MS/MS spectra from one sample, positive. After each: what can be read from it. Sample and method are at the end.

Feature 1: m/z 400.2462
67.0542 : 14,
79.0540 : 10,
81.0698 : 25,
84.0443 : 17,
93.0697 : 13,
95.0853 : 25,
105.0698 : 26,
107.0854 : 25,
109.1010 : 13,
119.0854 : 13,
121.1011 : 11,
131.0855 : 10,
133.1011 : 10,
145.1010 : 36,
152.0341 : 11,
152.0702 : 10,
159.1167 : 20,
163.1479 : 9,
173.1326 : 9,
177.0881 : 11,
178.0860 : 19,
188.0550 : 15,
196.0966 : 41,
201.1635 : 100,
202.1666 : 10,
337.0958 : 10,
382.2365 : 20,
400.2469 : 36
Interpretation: Tentative: Altersetin (C24H33NO4, [M+H]+), CC=CC=CC1C=CC2CC(C)CCC2C1(C)C(O)=C1C(=O)C(C(C)O)N=C1O, or a close isomer. Ambiguous: CC=CC=CC1C=CC2CC(C)CCC2C1(C)C(=O)c1c(O)[nH]c(C(C)O)c1O fits too. (Organoheterocyclic compounds > Pyrrolines). Observed at 5.8 min.
Assigned peaks: 400.2469: C24H34NO4+ (precursor) | 382.2365: C24H32NO3+ (loss of H2O) | 201.1635: C15H21+ | 196.0966: C10H14NO3+ | 178.0860: C10H12NO2+ | 173.1326: C13H17+ | 163.1479: C12H19+ | 159.1167: C12H15+ | 152.0702: C8H10NO2+ | 152.0341: C7H6NO3+ | 145.1010: C11H13+ | 133.1011: C10H13+ | 131.0855: C10H11+ | 121.1011: C9H13+ | 119.0854: C9H11+ | 109.1010: C8H13+ | 107.0854: C8H11+ | 105.0698: C8H9+ | 95.0853: C7H11+ | 93.0697: C7H9+ | 84.0443: C4H6NO+ | 81.0698: C6H9+ | 79.0540: C6H7+

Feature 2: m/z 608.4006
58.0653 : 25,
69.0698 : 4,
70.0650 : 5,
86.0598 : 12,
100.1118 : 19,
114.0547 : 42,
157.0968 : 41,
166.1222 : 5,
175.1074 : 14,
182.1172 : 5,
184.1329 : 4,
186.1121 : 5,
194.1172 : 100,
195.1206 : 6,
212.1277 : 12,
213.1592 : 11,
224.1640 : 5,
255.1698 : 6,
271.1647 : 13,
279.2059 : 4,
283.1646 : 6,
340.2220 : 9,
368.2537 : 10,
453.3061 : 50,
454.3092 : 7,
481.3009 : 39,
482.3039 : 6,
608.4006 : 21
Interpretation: Ion formula C31H54N5O7+; adduct and structure open. Class: Peptidomimetics. Observed at 5.7 min.
Assigned peaks: 608.4006: C31H54N5O7+ (precursor) | 481.3009: C24H41N4O6+ | 453.3061: C23H41N4O5+ | 368.2537: C19H34N3O4+ | 340.2220: C17H30N3O4+ | 283.1646: C14H23N2O4+ | 271.1647: C13H23N2O4+ | 255.1698: C13H23N2O3+ | 224.1640: C13H22NO2+ | 213.1592: C11H21N2O2+ | 212.1277: C11H18NO3+ | 194.1172: C11H16NO2+ | 186.1121: C9H16NO3+ | 184.1329: C10H18NO2+ | 182.1172: C10H16NO2+ | 175.1074: C7H15N2O3+ | 166.1222: C10H16NO+ | 157.0968: C7H13N2O2+ | 114.0547: C5H8NO2+ | 100.1118: C6H14N+ | 86.0598: C4H8NO+ | 70.0650: C4H8N+ | 58.0653: C3H8N+

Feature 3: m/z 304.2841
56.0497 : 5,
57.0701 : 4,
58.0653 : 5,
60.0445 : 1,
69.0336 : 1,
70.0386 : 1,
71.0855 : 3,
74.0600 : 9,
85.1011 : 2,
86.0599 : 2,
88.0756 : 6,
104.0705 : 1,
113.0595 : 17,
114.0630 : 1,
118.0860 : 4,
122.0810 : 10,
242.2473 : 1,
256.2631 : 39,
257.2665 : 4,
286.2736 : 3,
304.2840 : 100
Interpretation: Ion formula C17H38NO3+; adduct and structure open. Class: Organonitrogen compounds. Observed at 5.7 min.
Assigned peaks: 304.2840: C17H38NO3+ (precursor) | 286.2736: C17H36NO2+ (loss of H2O) | 256.2631: C16H34NO+ (loss of CH4O2) | 122.0810: C4H12NO3+ | 118.0860: C5H12NO2+ | 113.0595: C6H9O2+ | 88.0756: C4H10NO+ | 86.0599: C4H8NO+ | 74.0600: C3H8NO+ | 71.0855: C5H11+ | 58.0653: C3H8N+ | 57.0701: C4H9+ | 56.0497: C3H6N+

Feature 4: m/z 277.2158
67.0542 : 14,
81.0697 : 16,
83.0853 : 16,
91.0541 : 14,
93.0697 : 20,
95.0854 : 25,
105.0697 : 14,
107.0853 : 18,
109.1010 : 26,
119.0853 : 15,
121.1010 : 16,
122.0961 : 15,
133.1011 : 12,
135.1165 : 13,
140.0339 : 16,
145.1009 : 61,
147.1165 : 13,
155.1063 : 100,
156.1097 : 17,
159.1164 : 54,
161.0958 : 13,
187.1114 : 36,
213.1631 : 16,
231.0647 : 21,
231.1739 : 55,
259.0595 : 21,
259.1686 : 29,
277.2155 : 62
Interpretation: Ion formula C18H29O2+; adduct and structure open. Observed at 5.6 min.
Assigned peaks: 277.2155: C18H29O2+ (precursor) | 231.1739: C16H23O+ (loss of C2H6O) | 213.1631: C16H21+ (loss of C2H8O2) | 161.0958: C11H13O+ | 159.1164: C12H15+ | 155.1063: C9H15O2+ | 147.1165: C11H15+ | 145.1009: C11H13+ | 135.1165: C10H15+ | 133.1011: C10H13+ | 121.1010: C9H13+ | 119.0853: C9H11+ | 109.1010: C8H13+ | 107.0853: C8H11+ | 105.0697: C8H9+ | 95.0854: C7H11+ | 93.0697: C7H9+ | 91.0541: C7H7+ | 83.0853: C6H11+ | 81.0697: C6H9+ | 67.0542: C5H7+

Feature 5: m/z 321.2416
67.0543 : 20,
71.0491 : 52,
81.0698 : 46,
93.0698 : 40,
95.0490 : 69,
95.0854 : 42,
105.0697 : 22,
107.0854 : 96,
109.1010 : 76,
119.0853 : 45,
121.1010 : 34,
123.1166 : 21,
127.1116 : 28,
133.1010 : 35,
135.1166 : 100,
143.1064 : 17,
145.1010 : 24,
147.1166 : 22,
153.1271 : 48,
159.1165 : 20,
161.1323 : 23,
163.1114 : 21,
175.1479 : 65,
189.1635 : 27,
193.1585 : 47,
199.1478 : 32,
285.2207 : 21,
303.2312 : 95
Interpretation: Likely formula C20H32O3 ([M+H]+, ion C20H33O3+). Observed at 5.6 min.
Assigned peaks: 303.2312: C20H31O2+ (loss of H2O) | 285.2207: C20H29O+ (loss of 2 H2O) | 193.1585: C13H21O+ | 189.1635: C14H21+ | 175.1479: C13H19+ | 163.1114: C11H15O+ | 161.1323: C12H17+ | 159.1165: C12H15+ | 153.1271: C10H17O+ | 147.1166: C11H15+ | 145.1010: C11H13+ | 143.1064: C8H15O2+ | 135.1166: C10H15+ | 133.1010: C10H13+ | 127.1116: C8H15O+ | 123.1166: C9H15+ | 121.1010: C9H13+ | 119.0853: C9H11+ | 109.1010: C8H13+ | 107.0854: C8H11+ | 105.0697: C8H9+ | 95.0854: C7H11+ | 95.0490: C6H7O+ | 93.0698: C7H9+ | 81.0698: C6H9+ | 71.0491: C4H7O+ | 67.0543: C5H7+

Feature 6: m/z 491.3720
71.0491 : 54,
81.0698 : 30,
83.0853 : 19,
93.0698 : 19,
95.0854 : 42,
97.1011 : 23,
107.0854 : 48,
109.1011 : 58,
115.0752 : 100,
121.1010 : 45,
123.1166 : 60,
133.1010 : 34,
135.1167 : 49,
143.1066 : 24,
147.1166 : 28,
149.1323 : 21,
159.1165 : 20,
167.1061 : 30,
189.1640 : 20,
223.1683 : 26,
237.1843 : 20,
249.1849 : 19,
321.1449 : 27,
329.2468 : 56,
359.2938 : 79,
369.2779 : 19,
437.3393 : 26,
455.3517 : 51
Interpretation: Ion formula C30H51O5+; adduct and structure open. Observed at 5.6 min.
Assigned peaks: 455.3517: C30H47O3+ (loss of 2 H2O) | 437.3393: C30H45O2+ (loss of 3 H2O) | 359.2938: C24H39O2+ | 329.2468: C22H33O2+ | 249.1849: C16H25O2+ | 237.1843: C15H25O2+ | 223.1683: C14H23O2+ | 189.1640: C14H21+ | 167.1061: C10H15O2+ | 159.1165: C12H15+ | 149.1323: C11H17+ | 147.1166: C11H15+ | 143.1066: C8H15O2+ | 135.1167: C10H15+ | 133.1010: C10H13+ | 123.1166: C9H15+ | 121.1010: C9H13+ | 115.0752: C6H11O2+ | 109.1011: C8H13+ | 107.0854: C8H11+ | 97.1011: C7H13+ | 95.0854: C7H11+ | 93.0698: C7H9+ | 83.0853: C6H11+ | 81.0698: C6H9+ | 71.0491: C4H7O+

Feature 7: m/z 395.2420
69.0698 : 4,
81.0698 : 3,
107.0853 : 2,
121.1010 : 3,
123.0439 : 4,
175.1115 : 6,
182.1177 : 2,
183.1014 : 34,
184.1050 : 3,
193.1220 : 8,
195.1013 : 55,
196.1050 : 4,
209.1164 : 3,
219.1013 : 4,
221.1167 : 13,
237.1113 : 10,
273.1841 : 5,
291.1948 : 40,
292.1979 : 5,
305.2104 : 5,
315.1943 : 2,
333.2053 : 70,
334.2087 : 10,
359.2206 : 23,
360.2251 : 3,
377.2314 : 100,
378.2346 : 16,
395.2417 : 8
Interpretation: Tentative composition C22H35O6+. Observed at 5.8 min.
Assigned peaks: 395.2417: C22H35O6+ (precursor) | 377.2314: C22H33O5+ (loss of H2O) | 359.2206: C22H31O4+ (loss of 2 H2O) | 333.2053: C20H29O4+ (loss of C2H6O2) | 305.2104: C19H29O3+ (loss of C3H6O3) | 291.1948: C18H27O3+ | 273.1841: C18H25O2+ | 237.1113: C13H17O4+ | 221.1167: C13H17O3+ | 195.1013: C11H15O3+ | 193.1220: C12H17O2+ | 183.1014: C10H15O3+ | 175.1115: C12H15O+

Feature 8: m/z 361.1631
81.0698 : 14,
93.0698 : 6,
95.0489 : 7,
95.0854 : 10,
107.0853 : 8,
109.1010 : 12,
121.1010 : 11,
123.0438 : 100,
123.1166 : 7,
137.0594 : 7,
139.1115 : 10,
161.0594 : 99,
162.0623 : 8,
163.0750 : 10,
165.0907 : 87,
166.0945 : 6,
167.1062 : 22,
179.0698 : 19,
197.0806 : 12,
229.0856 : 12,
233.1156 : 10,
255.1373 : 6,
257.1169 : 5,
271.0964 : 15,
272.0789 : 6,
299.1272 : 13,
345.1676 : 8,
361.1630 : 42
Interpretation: Ion formula C20H25O6+; adduct and structure open. Observed at 5.6 min.
Assigned peaks: 361.1630: C20H25O6+ (precursor) | 299.1272: C18H19O4+ (loss of C2H6O2) | 271.0964: C16H15O4+ (loss of C4H10O2) | 257.1169: C16H17O3+ | 255.1373: C17H19O2+ | 229.0856: C14H13O3+ | 197.0806: C10H13O4+ | 179.0698: C10H11O3+ | 167.1062: C10H15O2+ | 165.0907: C10H13O2+ | 163.0750: C10H11O2+ | 161.0594: C10H9O2+ | 139.1115: C9H15O+ | 137.0594: C8H9O2+ | 123.1166: C9H15+ | 123.0438: C7H7O2+ | 121.1010: C9H13+ | 109.1010: C8H13+ | 107.0853: C8H11+ | 95.0854: C7H11+ | 95.0489: C6H7O+ | 93.0698: C7H9+ | 81.0698: C6H9+

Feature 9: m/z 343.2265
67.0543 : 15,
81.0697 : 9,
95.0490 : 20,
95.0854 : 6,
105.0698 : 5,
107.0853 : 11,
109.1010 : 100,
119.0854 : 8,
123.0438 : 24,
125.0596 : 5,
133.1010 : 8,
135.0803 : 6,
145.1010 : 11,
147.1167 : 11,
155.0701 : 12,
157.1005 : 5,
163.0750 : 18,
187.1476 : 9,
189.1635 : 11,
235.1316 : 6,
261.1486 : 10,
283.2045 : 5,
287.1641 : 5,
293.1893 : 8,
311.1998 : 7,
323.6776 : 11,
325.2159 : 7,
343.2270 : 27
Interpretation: Ion formula C22H31O3+; adduct and structure open. Observed at 5.7 min.
Assigned peaks: 343.2270: C22H31O3+ (precursor) | 325.2159: C22H29O2+ (loss of H2O) | 311.1998: C21H27O2+ (loss of CH4O) | 293.1893: C21H25O+ (loss of CH6O2) | 287.1641: C18H23O3+ (loss of C4H8) | 283.2045: C20H27O+ (loss of C2H4O2) | 261.1486: C16H21O3+ (loss of C6H10) | 235.1316: C14H19O3+ | 189.1635: C14H21+ | 187.1476: C14H19+ | 163.0750: C10H11O2+ | 157.1005: C12H13+ | 155.0701: C8H11O3+ | 147.1167: C11H15+ | 145.1010: C11H13+ | 135.0803: C9H11O+ | 133.1010: C10H13+ | 125.0596: C7H9O2+ | 123.0438: C7H7O2+ | 119.0854: C9H11+ | 109.1010: C8H13+ | 107.0853: C8H11+ | 105.0698: C8H9+ | 95.0854: C7H11+ | 95.0490: C6H7O+ | 81.0697: C6H9+ | 67.0543: C5H7+

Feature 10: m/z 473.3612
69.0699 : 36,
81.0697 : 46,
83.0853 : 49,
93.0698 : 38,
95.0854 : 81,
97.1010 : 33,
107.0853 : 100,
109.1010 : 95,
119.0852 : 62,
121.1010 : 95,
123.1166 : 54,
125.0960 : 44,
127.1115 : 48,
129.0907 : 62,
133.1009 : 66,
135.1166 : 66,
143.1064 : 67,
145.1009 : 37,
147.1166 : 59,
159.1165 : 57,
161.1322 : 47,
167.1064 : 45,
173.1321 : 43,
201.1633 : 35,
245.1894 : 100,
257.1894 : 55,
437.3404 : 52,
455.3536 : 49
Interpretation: Likely formula C30H48O4 ([M+H]+, ion C30H49O4+). Observed at 5.8 min.
Assigned peaks: 437.3404: C30H45O2+ (loss of 2 H2O) | 257.1894: C18H25O+ | 245.1894: C17H25O+ | 201.1633: C15H21+ | 173.1321: C13H17+ | 167.1064: C10H15O2+ | 161.1322: C12H17+ | 159.1165: C12H15+ | 147.1166: C11H15+ | 145.1009: C11H13+ | 143.1064: C8H15O2+ | 135.1166: C10H15+ | 133.1009: C10H13+ | 129.0907: C7H13O2+ | 127.1115: C8H15O+ | 125.0960: C8H13O+ | 123.1166: C9H15+ | 121.1010: C9H13+ | 119.0852: C9H11+ | 109.1010: C8H13+ | 107.0853: C8H11+ | 97.1010: C7H13+ | 95.0854: C7H11+ | 93.0698: C7H9+ | 83.0853: C6H11+ | 81.0697: C6H9+ | 69.0699: C5H9+

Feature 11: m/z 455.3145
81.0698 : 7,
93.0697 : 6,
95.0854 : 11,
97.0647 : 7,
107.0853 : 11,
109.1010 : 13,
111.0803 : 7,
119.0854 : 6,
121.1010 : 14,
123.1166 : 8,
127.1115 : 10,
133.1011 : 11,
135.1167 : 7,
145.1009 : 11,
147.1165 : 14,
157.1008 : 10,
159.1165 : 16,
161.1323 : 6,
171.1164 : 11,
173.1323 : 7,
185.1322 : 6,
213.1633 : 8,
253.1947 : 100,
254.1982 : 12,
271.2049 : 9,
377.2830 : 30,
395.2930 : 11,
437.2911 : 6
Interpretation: Ion formula C29H43O4+; adduct and structure open. Observed at 5.6 min.
Assigned peaks: 395.2930: C27H39O2+ (loss of C2H4O2) | 377.2830: C27H37O+ (loss of C2H6O3) | 271.2049: C19H27O+ | 253.1947: C19H25+ | 213.1633: C16H21+ | 185.1322: C14H17+ | 173.1323: C13H17+ | 171.1164: C13H15+ | 161.1323: C12H17+ | 159.1165: C12H15+ | 157.1008: C12H13+ | 147.1165: C11H15+ | 145.1009: C11H13+ | 135.1167: C10H15+ | 133.1011: C10H13+ | 127.1115: C8H15O+ | 123.1166: C9H15+ | 121.1010: C9H13+ | 119.0854: C9H11+ | 111.0803: C7H11O+ | 109.1010: C8H13+ | 107.0853: C8H11+ | 97.0647: C6H9O+ | 95.0854: C7H11+ | 93.0697: C7H9+ | 81.0698: C6H9+

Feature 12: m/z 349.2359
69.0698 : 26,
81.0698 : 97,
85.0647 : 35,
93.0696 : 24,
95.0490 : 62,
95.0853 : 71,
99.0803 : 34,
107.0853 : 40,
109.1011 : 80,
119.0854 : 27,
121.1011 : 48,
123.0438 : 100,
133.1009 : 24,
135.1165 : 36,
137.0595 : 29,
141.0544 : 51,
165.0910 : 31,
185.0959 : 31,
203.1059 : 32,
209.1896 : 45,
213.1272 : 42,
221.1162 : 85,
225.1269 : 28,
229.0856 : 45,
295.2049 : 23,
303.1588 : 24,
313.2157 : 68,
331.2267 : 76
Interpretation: Ion formula C21H33O4+; adduct and structure open. Observed at 5.6 min.
Assigned peaks: 331.2267: C21H31O3+ (loss of H2O) | 313.2157: C21H29O2+ (loss of 2 H2O) | 295.2049: C21H27O+ (loss of 3 H2O) | 221.1162: C13H17O3+ | 209.1896: C14H25O+ | 203.1059: C13H15O2+ | 185.0959: C13H13O+ | 165.0910: C10H13O2+ | 141.0544: C7H9O3+ | 137.0595: C8H9O2+ | 135.1165: C10H15+ | 133.1009: C10H13+ | 123.0438: C7H7O2+ | 121.1011: C9H13+ | 119.0854: C9H11+ | 109.1011: C8H13+ | 107.0853: C8H11+ | 99.0803: C6H11O+ | 95.0853: C7H11+ | 95.0490: C6H7O+ | 93.0696: C7H9+ | 85.0647: C5H9O+ | 81.0698: C6H9+ | 69.0698: C5H9+

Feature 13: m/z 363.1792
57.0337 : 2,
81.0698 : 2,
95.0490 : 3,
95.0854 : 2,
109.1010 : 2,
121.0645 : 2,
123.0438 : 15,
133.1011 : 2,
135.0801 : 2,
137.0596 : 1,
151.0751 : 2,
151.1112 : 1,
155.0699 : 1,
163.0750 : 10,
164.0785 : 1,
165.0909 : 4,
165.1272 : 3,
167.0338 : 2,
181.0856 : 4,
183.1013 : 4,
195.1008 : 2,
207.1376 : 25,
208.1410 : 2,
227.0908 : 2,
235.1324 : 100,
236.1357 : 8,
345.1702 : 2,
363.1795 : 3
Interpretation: Likely formula C20H26O6 ([M+H]+, ion C20H27O6+). Observed at 5.9 min.
Assigned peaks: 363.1795: C20H27O6+ (precursor) | 235.1324: C14H19O3+ | 207.1376: C13H19O2+ | 183.1013: C10H15O3+ | 165.0909: C10H13O2+ | 163.0750: C10H11O2+ | 123.0438: C7H7O2+

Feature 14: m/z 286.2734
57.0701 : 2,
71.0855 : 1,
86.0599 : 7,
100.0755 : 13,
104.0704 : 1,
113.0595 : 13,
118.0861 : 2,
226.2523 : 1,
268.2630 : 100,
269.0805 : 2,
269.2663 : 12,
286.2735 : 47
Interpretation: Likely formula C17H35NO2 ([M+H]+, ion C17H36NO2+). Observed at 5.7 min.
Assigned peaks: 286.2735: C17H36NO2+ (precursor) | 268.2630: C17H34NO+ (loss of H2O) | 113.0595: C6H9O2+ | 100.0755: C5H10NO+ | 86.0599: C4H8NO+

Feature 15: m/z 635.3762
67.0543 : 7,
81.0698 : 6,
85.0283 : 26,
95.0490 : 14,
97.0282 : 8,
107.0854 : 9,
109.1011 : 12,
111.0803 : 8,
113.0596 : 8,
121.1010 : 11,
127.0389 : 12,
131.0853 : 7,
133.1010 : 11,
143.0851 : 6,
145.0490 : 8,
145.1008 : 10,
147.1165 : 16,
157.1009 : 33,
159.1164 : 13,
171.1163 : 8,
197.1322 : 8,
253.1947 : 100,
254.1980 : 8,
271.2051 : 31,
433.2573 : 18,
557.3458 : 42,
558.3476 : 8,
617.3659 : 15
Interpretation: Likely formula C35H54O10 ([M+H]+, ion C35H55O10+). Class: Steroids and steroid derivatives. Observed at 5.6 min.
Assigned peaks: 617.3659: C35H53O9+ (loss of H2O) | 557.3458: C33H49O7+ (loss of C2H6O3) | 433.2573: C25H37O6+ | 271.2051: C19H27O+ | 253.1947: C19H25+ | 197.1322: C15H17+ | 171.1163: C13H15+ | 159.1164: C12H15+ | 157.1009: C12H13+ | 147.1165: C11H15+ | 145.1008: C11H13+ | 145.0490: C6H9O4+ | 143.0851: C11H11+ | 133.1010: C10H13+ | 131.0853: C10H11+ | 127.0389: C6H7O3+ | 121.1010: C9H13+ | 113.0596: C6H9O2+ | 111.0803: C7H11O+ | 109.1011: C8H13+ | 107.0854: C8H11+ | 97.0282: C5H5O2+ | 95.0490: C6H7O+ | 85.0283: C4H5O2+ | 81.0698: C6H9+ | 67.0543: C5H7+

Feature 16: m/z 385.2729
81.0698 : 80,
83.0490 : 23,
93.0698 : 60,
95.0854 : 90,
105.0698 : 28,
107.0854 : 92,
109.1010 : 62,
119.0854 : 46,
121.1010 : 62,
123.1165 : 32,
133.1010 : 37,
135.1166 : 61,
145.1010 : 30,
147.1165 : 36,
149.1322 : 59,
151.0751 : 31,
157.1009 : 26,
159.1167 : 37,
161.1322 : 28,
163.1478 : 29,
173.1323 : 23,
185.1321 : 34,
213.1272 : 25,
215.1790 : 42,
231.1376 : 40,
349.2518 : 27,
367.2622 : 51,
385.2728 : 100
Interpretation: Ion formula C25H37O3+; adduct and structure open. Class: Prenol lipids. Observed at 5.6 min.
Assigned peaks: 385.2728: C25H37O3+ (precursor) | 367.2622: C25H35O2+ (loss of H2O) | 349.2518: C25H33O+ (loss of 2 H2O) | 231.1376: C15H19O2+ | 215.1790: C16H23+ | 213.1272: C15H17O+ | 185.1321: C14H17+ | 173.1323: C13H17+ | 163.1478: C12H19+ | 161.1322: C12H17+ | 159.1167: C12H15+ | 157.1009: C12H13+ | 151.0751: C9H11O2+ | 149.1322: C11H17+ | 147.1165: C11H15+ | 145.1010: C11H13+ | 135.1166: C10H15+ | 133.1010: C10H13+ | 123.1165: C9H15+ | 121.1010: C9H13+ | 119.0854: C9H11+ | 109.1010: C8H13+ | 107.0854: C8H11+ | 105.0698: C8H9+ | 95.0854: C7H11+ | 93.0698: C7H9+ | 83.0490: C5H7O+ | 81.0698: C6H9+

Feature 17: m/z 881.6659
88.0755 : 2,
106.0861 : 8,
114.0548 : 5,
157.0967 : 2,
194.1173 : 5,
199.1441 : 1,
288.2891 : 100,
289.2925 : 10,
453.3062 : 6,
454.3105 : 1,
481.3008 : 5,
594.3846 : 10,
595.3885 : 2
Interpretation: Unknown. Observed at 5.5 min.

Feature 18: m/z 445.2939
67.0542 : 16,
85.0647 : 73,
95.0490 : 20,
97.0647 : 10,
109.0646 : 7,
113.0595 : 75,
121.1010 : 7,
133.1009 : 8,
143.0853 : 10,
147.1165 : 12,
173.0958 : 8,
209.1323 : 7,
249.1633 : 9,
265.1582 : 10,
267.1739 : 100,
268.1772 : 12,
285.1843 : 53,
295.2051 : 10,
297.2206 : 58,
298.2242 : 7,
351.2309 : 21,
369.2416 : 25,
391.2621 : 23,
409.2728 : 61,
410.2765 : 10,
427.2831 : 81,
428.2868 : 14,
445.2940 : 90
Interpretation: Ion formula C27H41O5+; adduct and structure open. Observed at 5.6 min.
Assigned peaks: 445.2940: C27H41O5+ (precursor) | 427.2831: C27H39O4+ (loss of H2O) | 409.2728: C27H37O3+ (loss of 2 H2O) | 391.2621: C27H35O2+ (loss of 3 H2O) | 369.2416: C24H33O3+ (loss of C3H8O2) | 351.2309: C24H31O2+ (loss of C3H10O3) | 297.2206: C21H29O+ | 295.2051: C21H27O+ | 285.1843: C19H25O2+ | 267.1739: C19H23O+ | 209.1323: C16H17+ | 173.0958: C12H13O+ | 147.1165: C11H15+ | 143.0853: C11H11+ | 133.1009: C10H13+ | 121.1010: C9H13+ | 113.0595: C6H9O2+ | 109.0646: C7H9O+ | 97.0647: C6H9O+ | 95.0490: C6H7O+ | 85.0647: C5H9O+ | 67.0542: C5H7+

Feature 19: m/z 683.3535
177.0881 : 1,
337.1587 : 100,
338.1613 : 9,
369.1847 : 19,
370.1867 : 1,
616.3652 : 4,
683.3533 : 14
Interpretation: Unassigned. Observed at 5.6 min.

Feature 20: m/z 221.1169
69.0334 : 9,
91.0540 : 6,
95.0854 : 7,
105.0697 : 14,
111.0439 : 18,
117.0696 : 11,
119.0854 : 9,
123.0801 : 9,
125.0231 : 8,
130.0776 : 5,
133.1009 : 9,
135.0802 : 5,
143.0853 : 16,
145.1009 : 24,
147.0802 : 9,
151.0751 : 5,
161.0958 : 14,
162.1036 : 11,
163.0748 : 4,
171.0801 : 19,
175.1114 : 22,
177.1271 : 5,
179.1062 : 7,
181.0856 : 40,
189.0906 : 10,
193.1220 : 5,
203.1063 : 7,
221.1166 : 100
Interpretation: Ion formula C13H17O3+; adduct and structure open. Observed at 5.6 min.
Assigned peaks: 221.1166: C13H17O3+ (precursor) | 203.1063: C13H15O2+ (loss of H2O) | 193.1220: C12H17O2+ (loss of CO) | 189.0906: C12H13O2+ (loss of CH4O) | 181.0856: C10H13O3+ (loss of C3H4) | 179.1062: C11H15O2+ (loss of C2H2O) | 177.1271: C12H17O+ (loss of CO2) | 175.1114: C12H15O+ (loss of CH2O2) | 171.0801: C12H11O+ (loss of CH6O2) | 163.0748: C10H11O2+ (loss of C3H6O) | 162.1036: C11H14O+• | 161.0958: C11H13O+ (loss of C2H4O2) | 151.0751: C9H11O2+ (loss of C4H6O) | 147.0802: C10H11O+ (loss of C3H6O2) | 145.1009: C11H13+ (loss of C2H4O3) | 143.0853: C11H11+ (loss of C2H6O3) | 135.0802: C9H11O+ (loss of C4H6O2) | 133.1009: C10H13+ (loss of C3H4O3) | 130.0776: C10H10+• | 125.0231: C6H5O3+ (loss of C7H12) | 123.0801: C8H11O+ (loss of C5H6O2) | 119.0854: C9H11+ | 117.0696: C9H9+ | 111.0439: C6H7O2+ | 105.0697: C8H9+ | 95.0854: C7H11+ | 91.0540: C7H7+ | 69.0334: C4H5O+

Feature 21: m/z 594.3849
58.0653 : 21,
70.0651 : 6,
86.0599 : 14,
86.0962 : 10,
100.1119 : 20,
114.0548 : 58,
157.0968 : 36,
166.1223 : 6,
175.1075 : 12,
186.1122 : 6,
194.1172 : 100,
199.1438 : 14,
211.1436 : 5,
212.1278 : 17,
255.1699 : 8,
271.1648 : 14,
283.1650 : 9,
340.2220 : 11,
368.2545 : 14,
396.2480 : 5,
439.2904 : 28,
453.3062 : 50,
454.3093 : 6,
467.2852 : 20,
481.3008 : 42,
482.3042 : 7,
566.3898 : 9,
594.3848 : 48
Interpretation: Ion formula C30H52N5O7+; adduct and structure open. Class: Peptidomimetics. Observed at 5.6 min.
Assigned peaks: 594.3848: C30H52N5O7+ (precursor) | 566.3898: C29H52N5O6+ (loss of CO) | 481.3008: C24H41N4O6+ | 467.2852: C23H39N4O6+ | 453.3062: C23H41N4O5+ | 439.2904: C22H39N4O5+ | 396.2480: C20H34N3O5+ | 368.2545: C19H34N3O4+ | 340.2220: C17H30N3O4+ | 283.1650: C14H23N2O4+ | 271.1648: C13H23N2O4+ | 255.1699: C13H23N2O3+ | 212.1278: C11H18NO3+ | 211.1436: C11H19N2O2+ | 199.1438: C10H19N2O2+ | 194.1172: C11H16NO2+ | 186.1122: C9H16NO3+ | 175.1075: C7H15N2O3+ | 166.1223: C10H16NO+ | 157.0968: C7H13N2O2+ | 114.0548: C5H8NO2+ | 100.1119: C6H14N+ | 86.0962: C5H12N+ | 86.0599: C4H8NO+ | 70.0651: C4H8N+ | 58.0653: C3H8N+

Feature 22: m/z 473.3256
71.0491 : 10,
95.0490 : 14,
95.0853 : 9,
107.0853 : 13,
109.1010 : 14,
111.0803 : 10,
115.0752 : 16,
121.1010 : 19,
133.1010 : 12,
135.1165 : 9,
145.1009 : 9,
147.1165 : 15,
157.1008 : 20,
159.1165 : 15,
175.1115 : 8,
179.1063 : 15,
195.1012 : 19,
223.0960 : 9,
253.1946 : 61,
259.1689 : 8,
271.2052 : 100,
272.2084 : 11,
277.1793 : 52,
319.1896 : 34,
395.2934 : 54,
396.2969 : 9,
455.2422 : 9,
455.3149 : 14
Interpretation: Ion formula C29H45O5+; adduct and structure open. Observed at 5.6 min.
Assigned peaks: 455.3149: C29H43O4+ (loss of H2O) | 395.2934: C27H39O2+ (loss of C2H6O3) | 319.1896: C19H27O4+ | 277.1793: C17H25O3+ | 271.2052: C19H27O+ | 259.1689: C17H23O2+ | 253.1946: C19H25+ | 223.0960: C12H15O4+ | 195.1012: C11H15O3+ | 179.1063: C11H15O2+ | 175.1115: C12H15O+ | 159.1165: C12H15+ | 157.1008: C12H13+ | 147.1165: C11H15+ | 145.1009: C11H13+ | 135.1165: C10H15+ | 133.1010: C10H13+ | 121.1010: C9H13+ | 115.0752: C6H11O2+ | 111.0803: C7H11O+ | 109.1010: C8H13+ | 107.0853: C8H11+ | 95.0853: C7H11+ | 95.0490: C6H7O+ | 71.0491: C4H7O+

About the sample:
Source: Alternaria
Instrument: Q Exactive
Method: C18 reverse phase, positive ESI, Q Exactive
Extract: ethyl acetate
Time: 3 weeks
Material: fungal culture extract
Data set: Chemical and Genetic Fungal Diversity
